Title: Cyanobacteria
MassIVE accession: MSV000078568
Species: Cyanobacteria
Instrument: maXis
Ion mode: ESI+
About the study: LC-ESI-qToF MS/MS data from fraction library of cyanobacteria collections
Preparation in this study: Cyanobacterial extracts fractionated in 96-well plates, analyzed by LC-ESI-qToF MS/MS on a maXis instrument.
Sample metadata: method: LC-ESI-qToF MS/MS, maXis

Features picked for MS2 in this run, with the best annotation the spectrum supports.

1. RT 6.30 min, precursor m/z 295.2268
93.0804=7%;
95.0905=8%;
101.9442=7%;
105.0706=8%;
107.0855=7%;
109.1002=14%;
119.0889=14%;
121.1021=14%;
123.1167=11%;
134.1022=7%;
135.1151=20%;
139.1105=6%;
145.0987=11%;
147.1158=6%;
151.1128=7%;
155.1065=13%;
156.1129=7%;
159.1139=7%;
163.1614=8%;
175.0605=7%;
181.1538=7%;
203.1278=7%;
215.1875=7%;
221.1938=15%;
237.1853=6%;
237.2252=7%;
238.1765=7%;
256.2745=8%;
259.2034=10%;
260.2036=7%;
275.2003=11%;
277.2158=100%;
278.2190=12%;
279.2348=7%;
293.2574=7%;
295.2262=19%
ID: Composition C18H31O3+; not identified further.
Peak assignments: 105.0706 = C8H9+ | 107.0855 = C8H11+ | 109.1002 = C8H13+ | 121.1021 = C9H13+ | 123.1167 = C9H15+ | 135.1151 = C10H15+ | 139.1105 = C9H15O+ | 147.1158 = C11H15+ | 151.1128 = C10H15O+ | 155.1065 = C9H15O2+ | 237.1853 = C15H25O2+ loss of C3H6O | 259.2034 = C18H27O+ loss of 2 H2O | 277.2158 = C18H29O2+ loss of H2O | 295.2262 = C18H31O3+ (precursor)

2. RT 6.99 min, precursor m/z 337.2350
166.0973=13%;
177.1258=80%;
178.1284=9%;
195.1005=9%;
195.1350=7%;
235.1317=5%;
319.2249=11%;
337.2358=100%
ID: Ion C18H34NaO4+, likely [M+Na]+ of C18H34O4; structure open.
Peak assignments: 195.1005 = C9H16NaO3+ | 195.1350 = C10H20NaO2+ | 235.1317 = C12H20NaO3+ | 319.2249 = C18H32NaO3+ loss of H2O | 337.2358 = C18H34NaO4+ (precursor)

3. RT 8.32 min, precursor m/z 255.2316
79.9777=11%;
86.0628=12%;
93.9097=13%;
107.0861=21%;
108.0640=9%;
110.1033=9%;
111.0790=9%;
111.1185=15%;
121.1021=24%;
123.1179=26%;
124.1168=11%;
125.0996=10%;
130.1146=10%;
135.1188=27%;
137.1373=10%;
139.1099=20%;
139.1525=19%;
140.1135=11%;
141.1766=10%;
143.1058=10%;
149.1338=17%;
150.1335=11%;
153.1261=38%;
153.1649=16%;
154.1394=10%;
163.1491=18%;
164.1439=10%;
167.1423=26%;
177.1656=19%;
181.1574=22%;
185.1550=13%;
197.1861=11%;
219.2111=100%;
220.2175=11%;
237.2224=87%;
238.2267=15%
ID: Composition C16H31O2+; not identified further.
Peak assignments: 107.0861 = C8H11+ | 111.0790 = C7H11O+ | 111.1185 = C8H15+ | 121.1021 = C9H13+ | 123.1179 = C9H15+ | 139.1099 = C9H15O+ | 143.1058 = C8H15O2+ | 153.1261 = C10H17O+ | 153.1649 = C11H21+ | 167.1423 = C11H19O+ loss of C5H12O | 177.1656 = C13H21+ loss of C3H10O2 | 181.1574 = C12H21O+ loss of C4H10O | 185.1550 = C11H21O2+ loss of C5H10 | 219.2111 = C16H27+ loss of 2 H2O | 237.2224 = C16H29O+ loss of H2O
